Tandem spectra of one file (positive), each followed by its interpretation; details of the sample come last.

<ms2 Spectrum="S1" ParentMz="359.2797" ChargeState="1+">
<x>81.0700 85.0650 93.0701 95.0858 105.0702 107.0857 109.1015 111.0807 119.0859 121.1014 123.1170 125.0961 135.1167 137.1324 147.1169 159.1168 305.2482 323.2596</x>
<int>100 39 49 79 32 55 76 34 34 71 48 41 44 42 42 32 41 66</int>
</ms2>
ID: Likely formula C20H38O5 ([M+H]+, ion C20H39O5+). Likely class: Prenol lipids. It comes off at 343 s.
Peaks: 81.0700: C6H9+ | 85.0650: C5H9O+ | 93.0701: C7H9+ | 95.0858: C7H11+ | 105.0702: C8H9+ | 107.0857: C8H11+ | 109.1015: C8H13+ | 111.0807: C7H11O+ | 119.0859: C9H11+ | 121.1014: C9H13+ | 123.1170: C9H15+ | 125.0961: C8H13O+ | 135.1167: C10H15+ | 137.1324: C10H17+ | 147.1169: C11H15+ | 159.1168: C12H15+ | 305.2482: C20H33O2+

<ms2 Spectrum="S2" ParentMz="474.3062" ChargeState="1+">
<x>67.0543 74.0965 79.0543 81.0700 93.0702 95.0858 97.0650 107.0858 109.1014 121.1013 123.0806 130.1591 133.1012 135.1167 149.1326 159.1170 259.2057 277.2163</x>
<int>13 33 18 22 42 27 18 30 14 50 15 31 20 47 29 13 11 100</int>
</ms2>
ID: The ion is C24H44NO8+. It comes off at 349 s.
Peaks: 67.0543: C5H7+ | 79.0543: C6H7+ | 81.0700: C6H9+ | 93.0702: C7H9+ | 95.0858: C7H11+ | 97.0650: C6H9O+ | 107.0858: C8H11+ | 109.1014: C8H13+ | 121.1013: C9H13+ | 123.0806: C8H11O+ | 133.1012: C10H13+ | 135.1167: C10H15+ | 149.1326: C11H17+ | 159.1170: C12H15+ | 259.2057: C18H27O+ | 277.2163: C18H29O2+

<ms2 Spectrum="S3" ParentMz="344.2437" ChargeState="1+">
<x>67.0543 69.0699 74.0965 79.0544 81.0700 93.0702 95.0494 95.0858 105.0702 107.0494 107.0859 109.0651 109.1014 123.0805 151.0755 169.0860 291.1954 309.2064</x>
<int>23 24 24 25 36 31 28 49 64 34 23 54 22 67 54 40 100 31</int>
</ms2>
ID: The ion is C18H34NO5+. It comes off at 355 s.
Peaks: 67.0543: C5H7+ | 69.0699: C5H9+ | 79.0544: C6H7+ | 81.0700: C6H9+ | 93.0702: C7H9+ | 95.0494: C6H7O+ | 95.0858: C7H11+ | 105.0702: C8H9+ | 107.0494: C7H7O+ | 107.0859: C8H11+ | 109.0651: C7H9O+ | 109.1014: C8H13+ | 123.0805: C8H11O+ | 151.0755: C9H11O2+ | 169.0860: C9H13O3+ | 291.1954: C18H27O3+ | 309.2064: C18H29O4+

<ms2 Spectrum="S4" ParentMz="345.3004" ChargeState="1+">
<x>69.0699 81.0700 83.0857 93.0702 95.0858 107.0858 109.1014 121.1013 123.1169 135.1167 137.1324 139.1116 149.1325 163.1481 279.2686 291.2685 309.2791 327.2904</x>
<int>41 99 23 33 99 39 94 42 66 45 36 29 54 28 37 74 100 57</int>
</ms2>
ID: Likely formula C20H40O4 ([M+H]+, ion C20H41O4+). It comes off at 357 s.
Peaks: 69.0699: C5H9+ | 81.0700: C6H9+ | 83.0857: C6H11+ | 93.0702: C7H9+ | 95.0858: C7H11+ | 107.0858: C8H11+ | 109.1014: C8H13+ | 121.1013: C9H13+ | 123.1169: C9H15+ | 135.1167: C10H15+ | 137.1324: C10H17+ | 139.1116: C9H15O+ | 149.1325: C11H17+ | 163.1481: C12H19+ | 279.2686: C19H35O+ | 291.2685: C20H35O+ | 309.2791: C20H37O2+ | 327.2904: C20H39O3+

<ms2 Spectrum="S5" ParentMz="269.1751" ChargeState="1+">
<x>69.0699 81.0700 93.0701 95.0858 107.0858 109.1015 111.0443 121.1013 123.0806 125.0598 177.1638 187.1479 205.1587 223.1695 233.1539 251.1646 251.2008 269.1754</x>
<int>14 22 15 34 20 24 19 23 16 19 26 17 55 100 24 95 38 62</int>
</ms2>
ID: Likely formula C15H24O4 ([M+H]+, ion C15H25O4+). It comes off at 362 s.
Peaks: 69.0699: C5H9+ | 81.0700: C6H9+ | 93.0701: C7H9+ | 95.0858: C7H11+ | 107.0858: C8H11+ | 109.1015: C8H13+ | 111.0443: C6H7O2+ | 121.1013: C9H13+ | 123.0806: C8H11O+ | 125.0598: C7H9O2+ | 177.1638: C13H21+ | 187.1479: C14H19+ | 205.1587: C14H21O+ | 223.1695: C14H23O2+ | 233.1539: C15H21O2+ | 251.1646: C15H23O3+ | 269.1754: C15H25O4+ (precursor)

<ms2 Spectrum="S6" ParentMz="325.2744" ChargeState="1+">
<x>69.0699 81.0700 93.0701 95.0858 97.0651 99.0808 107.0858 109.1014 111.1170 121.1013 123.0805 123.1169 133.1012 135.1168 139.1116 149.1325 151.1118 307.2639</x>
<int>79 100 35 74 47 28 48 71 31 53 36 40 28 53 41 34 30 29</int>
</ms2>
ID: The ion is C20H37O3+. It comes off at 363 s.
Peaks: 69.0699: C5H9+ | 81.0700: C6H9+ | 93.0701: C7H9+ | 95.0858: C7H11+ | 97.0651: C6H9O+ | 99.0808: C6H11O+ | 107.0858: C8H11+ | 109.1014: C8H13+ | 111.1170: C8H15+ | 121.1013: C9H13+ | 123.0805: C8H11O+ | 123.1169: C9H15+ | 133.1012: C10H13+ | 135.1168: C10H15+ | 139.1116: C9H15O+ | 149.1325: C11H17+ | 151.1118: C10H15O+ | 307.2639: C20H35O2+

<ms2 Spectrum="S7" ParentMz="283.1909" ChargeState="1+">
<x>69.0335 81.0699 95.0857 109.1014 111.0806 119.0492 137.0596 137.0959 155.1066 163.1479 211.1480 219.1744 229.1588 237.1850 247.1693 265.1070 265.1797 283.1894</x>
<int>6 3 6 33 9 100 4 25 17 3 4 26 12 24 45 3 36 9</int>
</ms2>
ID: The ion is C16H27O4+. It comes off at 368 s.
Peaks: 69.0335: C4H5O+ | 95.0857: C7H11+ | 109.1014: C8H13+ | 111.0806: C7H11O+ | 119.0492: C8H7O+ | 137.0959: C9H13O+ | 155.1066: C9H15O2+ | 211.1480: C16H19+ | 219.1744: C15H23O+ | 229.1588: C16H21O+ | 237.1850: C15H25O2+ | 247.1693: C16H23O2+ | 265.1797: C16H25O3+ | 283.1894: C16H27O4+ (precursor)

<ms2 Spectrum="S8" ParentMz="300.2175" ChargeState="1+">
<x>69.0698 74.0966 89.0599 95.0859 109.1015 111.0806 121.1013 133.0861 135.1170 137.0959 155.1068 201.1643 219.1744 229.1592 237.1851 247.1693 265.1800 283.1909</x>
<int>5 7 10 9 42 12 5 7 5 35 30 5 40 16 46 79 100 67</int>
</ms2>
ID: The ion is C16H30NO4+. It comes off at 368 s.
Peaks: 69.0698: C5H9+ | 95.0859: C7H11+ | 109.1015: C8H13+ | 111.0806: C7H11O+ | 121.1013: C9H13+ | 135.1170: C10H15+ | 137.0959: C9H13O+ | 155.1068: C9H15O2+ | 201.1643: C15H21+ | 219.1744: C15H23O+ | 229.1592: C16H21O+ | 237.1851: C15H25O2+ | 247.1693: C16H23O2+ | 265.1800: C16H25O3+ | 283.1909: C16H27O4+

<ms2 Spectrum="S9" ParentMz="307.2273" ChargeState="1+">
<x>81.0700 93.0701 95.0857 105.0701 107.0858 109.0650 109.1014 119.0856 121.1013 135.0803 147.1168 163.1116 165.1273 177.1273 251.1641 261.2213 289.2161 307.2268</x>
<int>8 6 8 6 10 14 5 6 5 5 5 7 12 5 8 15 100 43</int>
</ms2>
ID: The ion is C19H31O3+. It comes off at 369 s.
Peaks: 81.0700: C6H9+ | 93.0701: C7H9+ | 95.0857: C7H11+ | 105.0701: C8H9+ | 107.0858: C8H11+ | 109.0650: C7H9O+ | 109.1014: C8H13+ | 119.0856: C9H11+ | 121.1013: C9H13+ | 135.0803: C9H11O+ | 147.1168: C11H15+ | 163.1116: C11H15O+ | 165.1273: C11H17O+ | 177.1273: C12H17O+ | 251.1641: C15H23O3+ | 261.2213: C18H29O+ | 289.2161: C19H29O2+ | 307.2268: C19H31O3+ (precursor)

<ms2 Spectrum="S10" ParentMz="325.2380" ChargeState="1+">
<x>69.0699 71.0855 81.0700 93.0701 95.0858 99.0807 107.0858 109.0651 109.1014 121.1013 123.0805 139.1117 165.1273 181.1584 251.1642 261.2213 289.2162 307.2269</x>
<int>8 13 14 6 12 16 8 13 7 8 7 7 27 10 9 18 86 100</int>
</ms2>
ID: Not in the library, but it fragments like FA 18:2;O offset by +27.9949 = +CO. 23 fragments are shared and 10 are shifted. So [M+H]+ of C19H32O4. Treat the relationship as a lead only. It comes off at 370 s.
Peaks: 81.0700: C6H9+ | 93.0701: C7H9+ | 95.0858: C7H11+ | 99.0807: C6H11O+ | 107.0858: C8H11+ | 109.0651: C7H9O+ | 109.1014: C8H13+ | 121.1013: C9H13+ | 123.0805: C8H11O+ | 139.1117: C9H15O+ | 165.1273: C11H17O+ | 181.1584: C12H21O+ | 251.1642: C15H23O3+ | 261.2213: C18H29O+ | 289.2162: C19H29O2+ | 307.2269: C19H31O3+

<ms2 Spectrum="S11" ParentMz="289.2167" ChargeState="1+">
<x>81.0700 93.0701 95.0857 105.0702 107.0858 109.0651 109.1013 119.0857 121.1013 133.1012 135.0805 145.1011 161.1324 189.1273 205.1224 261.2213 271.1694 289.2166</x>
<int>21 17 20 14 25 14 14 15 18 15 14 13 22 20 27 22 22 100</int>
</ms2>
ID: The ion is C19H29O2+. It comes off at 371 s.
Peaks: 81.0700: C6H9+ | 93.0701: C7H9+ | 95.0857: C7H11+ | 105.0702: C8H9+ | 107.0858: C8H11+ | 109.0651: C7H9O+ | 109.1013: C8H13+ | 119.0857: C9H11+ | 121.1013: C9H13+ | 133.1012: C10H13+ | 135.0805: C9H11O+ | 145.1011: C11H13+ | 161.1324: C12H17+ | 189.1273: C13H17O+ | 205.1224: C13H17O2+ | 261.2213: C18H29O+ | 289.2166: C19H29O2+ (precursor)

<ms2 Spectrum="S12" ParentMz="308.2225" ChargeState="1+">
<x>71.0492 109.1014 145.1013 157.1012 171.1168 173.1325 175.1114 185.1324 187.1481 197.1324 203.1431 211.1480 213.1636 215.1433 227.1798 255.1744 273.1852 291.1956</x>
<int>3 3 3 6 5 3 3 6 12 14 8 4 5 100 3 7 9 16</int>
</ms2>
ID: The ion is C18H30NO3+. It comes off at 378 s.
Peaks: 157.1012: C12H13+ | 187.1481: C14H19+ | 197.1324: C15H17+ | 203.1431: C14H19O+ | 211.1480: C16H19+ | 213.1636: C16H21+ | 215.1433: C15H19O+ | 255.1744: C18H23O+ | 273.1852: C18H25O2+ | 291.1956: C18H27O3+

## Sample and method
Organism listed for the study: Cyanobacteria
MS platform: Q Exactive
Preparation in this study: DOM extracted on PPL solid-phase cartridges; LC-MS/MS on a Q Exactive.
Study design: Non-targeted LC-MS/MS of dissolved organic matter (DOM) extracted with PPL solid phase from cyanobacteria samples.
Material: dissolved organic matter PPL extract
Extract: PPL solid phase extraction
Project: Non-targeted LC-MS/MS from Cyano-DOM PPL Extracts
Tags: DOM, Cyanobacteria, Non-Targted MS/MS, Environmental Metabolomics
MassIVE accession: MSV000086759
